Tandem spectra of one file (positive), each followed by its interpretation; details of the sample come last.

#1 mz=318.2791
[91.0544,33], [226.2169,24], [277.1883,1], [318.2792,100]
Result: Ion formula C21H36NO+; adduct and structure open. RT 4.1 min.
Peak assignments: 91.0544: C7H7+ | 226.2169: C14H28NO+ loss of C7H8 | 318.2792: C21H36NO+ (precursor)

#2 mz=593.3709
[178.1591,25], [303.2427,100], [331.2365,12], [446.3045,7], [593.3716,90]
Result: No confident match or formula. RT 4.1 min.

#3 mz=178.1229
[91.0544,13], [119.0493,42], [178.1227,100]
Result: Ion formula C11H16NO+; adduct and structure open. RT 4.1 min.
Candidates for C11H16NO [M]+, with the chance of each: trimethyl(phenacyl)azanium, C[N+](C)(C)CC(=O)c1ccccc1, p=0.28 | (2-formylphenyl)methyl-trimethylazanium, C[N+](C)(C)Cc1ccccc1C=O, p=0.18 | [(E)-2-(4-hydroxyphenyl)ethenyl]-trimethylazanium, C[N+](C)(C)C=Cc1ccc(O)cc1, p=0.13 | trimethyl-(4-methylbenzoyl)azanium, Cc1ccc(C(=O)[N+](C)(C)C)cc1, p=0.05 | none of these, p=0.36
Peak assignments: 91.0544: C7H7+ loss of C4H9NO | 119.0493: C8H7O+ loss of C3H9N | 178.1227: C11H16NO+ (precursor)

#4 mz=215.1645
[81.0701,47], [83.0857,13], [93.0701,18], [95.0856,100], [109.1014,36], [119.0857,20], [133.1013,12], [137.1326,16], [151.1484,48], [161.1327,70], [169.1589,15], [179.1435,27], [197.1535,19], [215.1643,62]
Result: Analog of 3-Hydroxydecanoic acid (CCCCCCCC(O)CC(=O)O); mass difference +26.0157, +C2H2. Formula C12H22O3, [M+H]+. Suggests C2H2 more (two carbons and a double bond). The formula is firmer than the structure. RT 4.2 min.
Peak assignments: 81.0701: C6H9+ | 83.0857: C6H11+ | 93.0701: C7H9+ | 95.0856: C7H11+ | 109.1014: C8H13+ | 119.0857: C9H11+ loss of C3H12O3 | 133.1013: C10H13+ loss of C2H10O3 | 137.1326: C10H17+ loss of C2H6O3 | 161.1327: C12H17+ loss of 3 H2O | 179.1435: C12H19O+ loss of 2 H2O | 215.1643: C12H23O3+ (precursor)

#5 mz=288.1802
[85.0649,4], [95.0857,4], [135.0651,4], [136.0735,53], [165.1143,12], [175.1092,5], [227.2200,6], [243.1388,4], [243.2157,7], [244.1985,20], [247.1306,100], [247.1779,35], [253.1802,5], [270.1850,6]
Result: No annotation. RT 4.2 min.

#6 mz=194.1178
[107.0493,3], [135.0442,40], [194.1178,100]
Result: Ion formula C11H16NO2+; adduct and structure open. RT 4.2 min.
Peak assignments: 107.0493: C7H7O+ loss of C4H9NO | 135.0442: C8H7O2+ loss of C3H9N | 194.1178: C11H16NO2+ (precursor)

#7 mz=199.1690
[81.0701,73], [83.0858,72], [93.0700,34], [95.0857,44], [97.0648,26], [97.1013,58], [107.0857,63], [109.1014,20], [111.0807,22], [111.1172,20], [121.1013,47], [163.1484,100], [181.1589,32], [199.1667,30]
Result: Ion C12H23O2+, likely [M+H]+ of C12H22O2; structure open. RT 4.3 min.
Peak assignments: 81.0701: C6H9+ | 83.0858: C6H11+ | 93.0700: C7H9+ | 95.0857: C7H11+ | 97.0648: C6H9O+ | 97.1013: C7H13+ | 107.0857: C8H11+ loss of C4H12O2 | 109.1014: C8H13+ loss of C4H10O2 | 111.0807: C7H11O+ loss of C5H12O | 111.1172: C8H15+ loss of C4H8O2 | 121.1013: C9H13+ loss of C3H10O2 | 163.1484: C12H19+ loss of 2 H2O | 181.1589: C12H21O+ loss of H2O

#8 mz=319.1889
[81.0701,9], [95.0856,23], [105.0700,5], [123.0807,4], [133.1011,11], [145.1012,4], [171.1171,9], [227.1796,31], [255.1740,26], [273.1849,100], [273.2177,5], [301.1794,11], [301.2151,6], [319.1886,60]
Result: Ion C19H27O4+, likely [M+H]+ of C19H26O4; structure open. RT 4.3 min.
Peak assignments: 81.0701: C6H9+ | 95.0856: C7H11+ | 105.0700: C8H9+ | 123.0807: C8H11O+ | 133.1011: C10H13+ | 145.1012: C11H13+ | 171.1171: C13H15+ | 227.1796: C17H23+ loss of C2H4O4 | 255.1740: C18H23O+ loss of CH2O2 + H2O | 273.1849: C18H25O2+ loss of CH2O2 | 301.1794: C19H25O3+ loss of H2O | 319.1886: C19H27O4+ (precursor)

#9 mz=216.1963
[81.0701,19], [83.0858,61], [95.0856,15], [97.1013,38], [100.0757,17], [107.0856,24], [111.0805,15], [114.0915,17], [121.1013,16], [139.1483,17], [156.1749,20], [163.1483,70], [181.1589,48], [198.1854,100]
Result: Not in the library, but it fragments like 3-hydroxylauric acid (CCCCCCCCCC(O)CC(=O)O) offset by -0.9840 = +HN -O. So [M+H]+ of C12H25NO2. Reads as O replaced by NH (such as acid to amide). RT 4.3 min.
Peak assignments: 81.0701: C6H9+ | 83.0858: C6H11+ | 95.0856: C7H11+ | 97.1013: C7H13+ | 100.0757: C5H10NO+ | 107.0856: C8H11+ | 111.0805: C7H11O+ | 114.0915: C6H12NO+ | 121.1013: C9H13+ loss of C3H13NO2 | 139.1483: C10H19+ loss of C2H7NO2 | 156.1749: C10H22N+ loss of C2H4O2 | 163.1483: C12H19+ loss of 2 H2O + NH3 | 181.1589: C12H21O+ loss of H2O + NH3 | 198.1854: C12H24NO+ loss of H2O

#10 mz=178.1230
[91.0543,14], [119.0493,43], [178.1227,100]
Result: Ion formula C11H16NO+; adduct and structure open. RT 4.3 min.
Candidates for C11H16NO [M]+, with the chance of each: trimethyl(phenacyl)azanium, C[N+](C)(C)CC(=O)c1ccccc1, p=0.15 | (2-formylphenyl)methyl-trimethylazanium, C[N+](C)(C)Cc1ccccc1C=O, p=0.05 | none of these, p=0.80
Peak assignments: 91.0543: C7H7+ loss of C4H9NO | 119.0493: C8H7O+ loss of C3H9N | 178.1227: C11H16NO+ (precursor)

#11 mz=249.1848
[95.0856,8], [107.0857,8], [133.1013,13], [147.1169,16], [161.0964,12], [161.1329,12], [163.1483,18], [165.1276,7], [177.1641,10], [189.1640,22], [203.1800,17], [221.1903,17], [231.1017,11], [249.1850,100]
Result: Ion formula C16H25O2+; adduct and structure open. RT 4.4 min.
Peak assignments: 95.0856: C7H11+ | 107.0857: C8H11+ | 133.1013: C10H13+ | 147.1169: C11H15+ | 161.0964: C11H13O+ loss of C5H12O | 161.1329: C12H17+ loss of C4H8O2 | 163.1483: C12H19+ loss of C4H6O2 | 165.1276: C11H17O+ loss of C5H8O | 177.1641: C13H21+ loss of C3H4O2 | 189.1640: C14H21+ loss of C2H4O2 | 203.1800: C15H23+ loss of CH2O2 | 221.1903: C15H25O+ loss of CO | 249.1850: C16H25O2+ (precursor)

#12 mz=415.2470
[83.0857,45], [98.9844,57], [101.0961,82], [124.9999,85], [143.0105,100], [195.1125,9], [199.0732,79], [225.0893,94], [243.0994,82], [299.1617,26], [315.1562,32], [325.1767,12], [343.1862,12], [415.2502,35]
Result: [M+H]+ of C18H39O8P; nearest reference CCCCOCCOP(=O)(OCCOCCCC)OCCOCCC(C)O, or a close isomer. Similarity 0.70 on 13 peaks. RT 4.4 min.
Peak assignments: 83.0857: C6H11+ | 98.9844: H4O4P+ | 101.0961: C6H13O+ | 124.9999: C2H6O4P+ | 143.0105: C2H8O5P+ | 199.0732: C6H16O5P+ | 225.0893: C8H18O5P+ | 243.0994: C8H20O6P+ | 299.1617: C12H28O6P+ | 315.1562: C12H28O7P+ | 415.2502: C18H40O8P+ (precursor)

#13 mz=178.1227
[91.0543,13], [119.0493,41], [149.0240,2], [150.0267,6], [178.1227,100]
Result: Ion formula C11H16NO+; adduct and structure open. RT 4.4 min.
Candidates for C11H16NO [M]+, with the chance of each: trimethyl(phenacyl)azanium, C[N+](C)(C)CC(=O)c1ccccc1, p=0.31 | none of these, p=0.69
Peak assignments: 91.0543: C7H7+ loss of C4H9NO | 119.0493: C8H7O+ loss of C3H9N | 178.1227: C11H16NO+ (precursor)

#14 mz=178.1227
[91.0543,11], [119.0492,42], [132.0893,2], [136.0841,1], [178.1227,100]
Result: Ion formula C11H16NO+; adduct and structure open. RT 4.5 min.
Peak assignments: 91.0543: C7H7+ loss of C4H9NO | 119.0492: C8H7O+ loss of C3H9N | 178.1227: C11H16NO+ (precursor)

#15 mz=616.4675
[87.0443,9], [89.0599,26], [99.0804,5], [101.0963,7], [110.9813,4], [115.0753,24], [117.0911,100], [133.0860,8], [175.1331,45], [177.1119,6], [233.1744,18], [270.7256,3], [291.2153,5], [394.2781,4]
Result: [M+NH4]+ of C30H62O11: PPG (10), CC(O)COC(C)COC(C)COC(C)COC(C)COC(C)COC(C)COC(C)COC(C)COC(C)CO, or an isomer much like it. Likely class: Organooxygen compounds. RT 4.5 min.
Candidates for C30H62O11 [M+NH4]+, with the chance of each: PPG (10), CC(O)COC(C)COC(C)COC(C)COC(C)COC(C)COC(C)COC(C)COC(C)COC(C)CO, p=0.47 | CC(O)COC(C)COC(C)COC(C)COC(C)COCC(C)OCC(C)OCC(C)OCC(C)OCC(C)O, p=0.10 | none of these, p=0.43
Peak assignments: 87.0443: C4H7O2+ | 89.0599: C4H9O2+ | 99.0804: C6H11O+ | 101.0963: C6H13O+ | 115.0753: C6H11O2+ | 117.0911: C6H13O2+ | 133.0860: C6H13O3+ | 175.1331: C9H19O3+ | 177.1119: C8H17O4+ | 233.1744: C12H25O4+ | 291.2153: C15H31O5+

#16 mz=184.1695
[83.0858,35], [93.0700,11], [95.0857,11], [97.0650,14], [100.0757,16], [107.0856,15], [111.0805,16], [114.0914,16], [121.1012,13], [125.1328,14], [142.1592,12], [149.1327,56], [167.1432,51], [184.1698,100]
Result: Ion formula C11H22NO+; adduct and structure open. RT 4.6 min.
Candidates for C11H23NO2 [M+H-H2O]+, with the chance of each: 3-hydroxyundecanamide, CCCCCCCCC(O)CC(N)=O, p=0.05 | none of these, p=0.95
Peak assignments: 83.0858: C6H11+ | 93.0700: C7H9+ loss of C4H13NO | 95.0857: C7H11+ loss of C4H11NO | 97.0650: C6H9O+ loss of C5H13N | 100.0757: C5H10NO+ loss of C6H12 | 107.0856: C8H11+ loss of C3H11NO | 111.0805: C7H11O+ loss of C4H11N | 114.0914: C6H12NO+ loss of C5H10 | 121.1012: C9H13+ loss of C2H9NO | 125.1328: C9H17+ loss of C2H5NO | 142.1592: C9H20N+ loss of C2H2O | 149.1327: C11H17+ loss of H2O + NH3 | 167.1432: C11H19O+ loss of NH3 | 184.1698: C11H22NO+ (precursor)

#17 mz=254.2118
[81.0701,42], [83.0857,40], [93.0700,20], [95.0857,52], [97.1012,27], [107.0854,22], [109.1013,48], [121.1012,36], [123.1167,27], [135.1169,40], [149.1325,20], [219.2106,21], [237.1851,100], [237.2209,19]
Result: Ion formula C15H28NO2+; adduct and structure open. RT 4.6 min.
Peak assignments: 81.0701: C6H9+ | 83.0857: C6H11+ | 93.0700: C7H9+ | 95.0857: C7H11+ | 97.1012: C7H13+ | 107.0854: C8H11+ | 109.1013: C8H13+ | 121.1012: C9H13+ | 123.1167: C9H15+ | 135.1169: C10H15+ | 149.1325: C11H17+ | 237.1851: C15H25O2+ loss of NH3

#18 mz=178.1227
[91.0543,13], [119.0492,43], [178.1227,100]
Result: Ion formula C11H16NO+; adduct and structure open. RT 4.6 min.
Candidates for C11H16NO [M]+, with the chance of each: trimethyl(phenacyl)azanium, C[N+](C)(C)CC(=O)c1ccccc1, p=0.15 | (2-formylphenyl)methyl-trimethylazanium, C[N+](C)(C)Cc1ccccc1C=O, p=0.05 | none of these, p=0.80
Peak assignments: 91.0543: C7H7+ loss of C4H9NO | 119.0492: C8H7O+ loss of C3H9N | 178.1227: C11H16NO+ (precursor)

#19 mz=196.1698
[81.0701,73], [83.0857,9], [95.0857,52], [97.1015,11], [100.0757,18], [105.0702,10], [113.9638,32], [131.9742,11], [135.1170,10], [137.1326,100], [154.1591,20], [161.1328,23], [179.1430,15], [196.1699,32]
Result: Ion formula C12H22NO+; adduct and structure open. RT 4.7 min.
Peak assignments: 81.0701: C6H9+ | 83.0857: C6H11+ | 95.0857: C7H11+ | 97.1015: C7H13+ loss of C5H9NO | 100.0757: C5H10NO+ loss of C7H12 | 105.0702: C8H9+ loss of C4H13NO | 135.1170: C10H15+ loss of C2H7NO | 137.1326: C10H17+ loss of C2H5NO | 154.1591: C10H20N+ loss of C2H2O | 161.1328: C12H17+ loss of H2O + NH3 | 179.1430: C12H19O+ loss of NH3 | 196.1699: C12H22NO+ (precursor)

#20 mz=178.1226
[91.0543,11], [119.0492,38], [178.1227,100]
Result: Ion formula C11H16NO+; adduct and structure open. RT 4.8 min.
Peak assignments: 91.0543: C7H7+ loss of C4H9NO | 119.0492: C8H7O+ loss of C3H9N | 178.1227: C11H16NO+ (precursor)

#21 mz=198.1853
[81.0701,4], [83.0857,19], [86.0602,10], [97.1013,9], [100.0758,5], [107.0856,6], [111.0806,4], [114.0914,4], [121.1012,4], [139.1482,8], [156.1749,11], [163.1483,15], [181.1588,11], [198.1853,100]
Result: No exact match. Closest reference: 3-hydroxylauric acid, CCCCCCCCCC(O)CC(=O)O ([M+H-H2O]+ 199.1693), shifted by -0.9840 (+HN -O). Ion formula C12H24NO+. Most simply O replaced by NH (such as acid to amide), position undetermined. The link is tentative. RT 4.8 min.
Peak assignments: 81.0701: C6H9+ | 83.0857: C6H11+ | 86.0602: C4H8NO+ | 97.1013: C7H13+ | 100.0758: C5H10NO+ loss of C7H14 | 107.0856: C8H11+ loss of C4H13NO | 111.0806: C7H11O+ loss of C5H13N | 114.0914: C6H12NO+ loss of C6H12 | 121.1012: C9H13+ loss of C3H11NO | 139.1482: C10H19+ loss of C2H5NO | 163.1483: C12H19+ loss of H2O + NH3 | 181.1588: C12H21O+ loss of NH3 | 198.1853: C12H24NO+ (precursor)

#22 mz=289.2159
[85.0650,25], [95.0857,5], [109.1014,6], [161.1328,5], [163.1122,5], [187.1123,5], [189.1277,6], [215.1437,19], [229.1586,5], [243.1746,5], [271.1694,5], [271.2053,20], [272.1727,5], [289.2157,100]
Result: Ion formula C19H29O2+; adduct and structure open. RT 4.9 min.
Peak assignments: 85.0650: C5H9O+ | 95.0857: C7H11+ | 109.1014: C8H13+ | 161.1328: C12H17+ | 163.1122: C11H15O+ | 187.1123: C13H15O+ | 189.1277: C13H17O+ | 215.1437: C15H19O+ loss of C4H10O | 229.1586: C16H21O+ loss of C3H8O | 243.1746: C17H23O+ loss of C2H6O | 271.2053: C19H27O+ loss of H2O | 289.2157: C19H29O2+ (precursor)

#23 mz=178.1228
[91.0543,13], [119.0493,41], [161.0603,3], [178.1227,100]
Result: Ion formula C11H16NO+; adduct and structure open. RT 4.9 min.
Candidates for C11H16NO [M]+, with the chance of each: trimethyl(phenacyl)azanium, C[N+](C)(C)CC(=O)c1ccccc1, p=0.15 | (2-formylphenyl)methyl-trimethylazanium, C[N+](C)(C)Cc1ccccc1C=O, p=0.05 | none of these, p=0.80
Peak assignments: 91.0543: C7H7+ loss of C4H9NO | 119.0493: C8H7O+ loss of C3H9N | 178.1227: C11H16NO+ (precursor)

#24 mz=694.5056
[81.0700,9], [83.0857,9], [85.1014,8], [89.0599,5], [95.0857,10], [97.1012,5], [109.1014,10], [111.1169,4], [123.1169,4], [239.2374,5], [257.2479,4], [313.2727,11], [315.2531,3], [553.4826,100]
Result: Ion formula C36H73NO9P+; adduct and structure open. Likely class: Glycerophospholipids. RT 4.9 min.
Peak assignments: 81.0700: C6H9+ | 83.0857: C6H11+ | 85.1014: C6H13+ | 95.0857: C7H11+ | 97.1012: C7H13+ | 109.1014: C8H13+ | 123.1169: C9H15+ | 239.2374: C16H31O+ | 257.2479: C16H33O2+ | 313.2727: C19H37O3+ | 553.4826: C34H65O5+

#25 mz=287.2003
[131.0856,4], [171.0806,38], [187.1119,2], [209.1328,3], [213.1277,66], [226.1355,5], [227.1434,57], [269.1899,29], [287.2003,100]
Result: Ion formula C19H27O2+; adduct and structure open. Likely class: Prenol lipids. RT 4.9 min.
Peak assignments: 131.0856: C10H11+ | 171.0806: C12H11O+ | 209.1328: C16H17+ loss of C3H10O2 | 213.1277: C15H17O+ loss of C4H10O | 227.1434: C16H19O+ loss of C3H8O | 269.1899: C19H25O+ loss of H2O | 287.2003: C19H27O2+ (precursor)

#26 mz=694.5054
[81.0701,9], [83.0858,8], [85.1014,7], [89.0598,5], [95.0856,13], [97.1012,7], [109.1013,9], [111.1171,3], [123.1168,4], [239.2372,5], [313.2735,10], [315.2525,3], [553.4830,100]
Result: Ion formula C36H73NO9P+; adduct and structure open. Likely class: Glycerophospholipids. RT 5.0 min.
Peak assignments: 81.0701: C6H9+ | 83.0858: C6H11+ | 85.1014: C6H13+ | 95.0856: C7H11+ | 97.1012: C7H13+ | 109.1013: C8H13+ | 123.1168: C9H15+ | 239.2372: C16H31O+ | 313.2735: C19H37O3+ | 553.4830: C34H65O5+

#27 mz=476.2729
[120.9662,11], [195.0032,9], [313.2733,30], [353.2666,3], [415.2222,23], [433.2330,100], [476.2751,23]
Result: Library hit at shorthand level: LPE 16:0 | C21H44NO7P | [M+Na]+. The spectrum gives chain length, not branching or attachment site. Belongs to lysophosphatidylethanolamine. RT 5.1 min.
Peak assignments: 195.0032: C3H9NaO6P+ | 313.2733: C19H37O3+ | 353.2666: C19H38NaO4+ | 415.2222: C19H37NaO6P+ loss of C2H7NO | 433.2330: C19H39NaO7P+ loss of C2H5N | 476.2751: C21H44NNaO7P+ (precursor)

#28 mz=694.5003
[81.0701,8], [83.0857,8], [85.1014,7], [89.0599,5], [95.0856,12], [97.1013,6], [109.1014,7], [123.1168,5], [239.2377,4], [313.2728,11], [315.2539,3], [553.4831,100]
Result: Ion formula C36H73NO9P+; adduct and structure open. Likely class: Glycerophospholipids. RT 5.1 min.
Peak assignments: 81.0701: C6H9+ | 83.0857: C6H11+ | 85.1014: C6H13+ | 95.0856: C7H11+ | 97.1013: C7H13+ | 109.1014: C8H13+ | 123.1168: C9H15+ | 313.2728: C19H37O3+ | 553.4831: C34H65O5+

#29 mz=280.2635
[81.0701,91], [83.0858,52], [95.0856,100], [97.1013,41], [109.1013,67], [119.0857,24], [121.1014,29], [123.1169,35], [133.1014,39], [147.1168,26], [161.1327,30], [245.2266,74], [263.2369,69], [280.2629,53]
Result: Ion formula C18H34NO+; adduct and structure open. Likely class: Fatty Acyls. RT 5.1 min.
Peak assignments: 81.0701: C6H9+ | 83.0858: C6H11+ | 95.0856: C7H11+ | 97.1013: C7H13+ | 109.1013: C8H13+ | 119.0857: C9H11+ | 121.1014: C9H13+ | 123.1169: C9H15+ | 133.1014: C10H13+ | 147.1168: C11H15+ | 245.2266: C18H29+ loss of H2O + NH3 | 263.2369: C18H31O+ loss of NH3 | 280.2629: C18H34NO+ (precursor)

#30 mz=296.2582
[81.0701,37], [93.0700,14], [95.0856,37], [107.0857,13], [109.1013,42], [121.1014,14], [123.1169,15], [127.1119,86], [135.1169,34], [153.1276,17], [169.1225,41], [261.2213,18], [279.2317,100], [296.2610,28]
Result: Ion formula C18H34NO2+; adduct and structure open. RT 5.2 min.
Peak assignments: 81.0701: C6H9+ | 93.0700: C7H9+ | 95.0856: C7H11+ | 107.0857: C8H11+ | 109.1013: C8H13+ | 121.1014: C9H13+ | 123.1169: C9H15+ | 127.1119: C8H15O+ | 135.1169: C10H15+ | 153.1276: C10H17O+ | 169.1225: C10H17O2+ | 261.2213: C18H29O+ loss of H2O + NH3 | 279.2317: C18H31O2+ loss of NH3 | 296.2610: C18H34NO2+ (precursor)

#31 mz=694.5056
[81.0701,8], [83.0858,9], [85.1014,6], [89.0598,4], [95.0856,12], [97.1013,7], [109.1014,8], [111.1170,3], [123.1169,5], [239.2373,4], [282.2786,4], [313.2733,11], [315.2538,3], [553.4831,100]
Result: Ion formula C36H73NO9P+; adduct and structure open. Likely class: Glycerophospholipids. RT 5.2 min.
Peak assignments: 81.0701: C6H9+ | 83.0858: C6H11+ | 85.1014: C6H13+ | 95.0856: C7H11+ | 97.1013: C7H13+ | 109.1014: C8H13+ | 123.1169: C9H15+ | 239.2373: C16H31O+ | 313.2733: C19H37O3+ | 553.4831: C34H65O5+

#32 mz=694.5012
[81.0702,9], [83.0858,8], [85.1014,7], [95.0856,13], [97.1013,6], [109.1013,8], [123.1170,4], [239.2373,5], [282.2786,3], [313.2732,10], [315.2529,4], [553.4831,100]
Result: Ion formula C36H73NO9P+; adduct and structure open. Likely class: Glycerophospholipids. RT 5.3 min.
Peak assignments: 81.0702: C6H9+ | 83.0858: C6H11+ | 85.1014: C6H13+ | 95.0856: C7H11+ | 97.1013: C7H13+ | 109.1013: C8H13+ | 123.1170: C9H15+ | 239.2373: C16H31O+ | 313.2732: C19H37O3+ | 553.4831: C34H65O5+

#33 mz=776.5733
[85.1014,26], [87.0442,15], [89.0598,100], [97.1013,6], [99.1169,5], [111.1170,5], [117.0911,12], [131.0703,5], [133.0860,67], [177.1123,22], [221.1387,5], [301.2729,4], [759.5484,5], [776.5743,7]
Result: Ion C38H82NO14+, likely [M+NH4]+ of C38H78O14; structure open. Likely class: Organooxygen compounds. RT 5.3 min.
Candidates for C38H78O14 [M+NH4]+, with the chance of each: CCCCCCCCCCCCOCCOCCOCCOCCOCCOCCOCCOCCOCCOCCOCCOCCOCCO, p=0.30 | none of these, p=0.70
Peak assignments: 85.1014: C6H13+ | 87.0442: C4H7O2+ | 89.0598: C4H9O2+ | 97.1013: C7H13+ | 99.1169: C7H15+ | 111.1170: C8H15+ | 117.0911: C6H13O2+ | 131.0703: C6H11O3+ | 133.0860: C6H13O3+ | 177.1123: C8H17O4+ | 221.1387: C10H21O5+ | 301.2729: C18H37O3+ | 759.5484: C38H79O14+ loss of NH3 | 776.5743: C38H82NO14+ (precursor)

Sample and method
Species: Amycolatopsis
MS platform: Q-Exactive
Study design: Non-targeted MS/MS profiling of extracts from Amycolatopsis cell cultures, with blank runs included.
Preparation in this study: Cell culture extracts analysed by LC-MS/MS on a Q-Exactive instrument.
Material: cell culture extract
Method: Q-Exactive LC-MS/MS
Title: Amycolatopsis Extracts
Tags: Amycolatopsis, LC-MS/MS, extracts
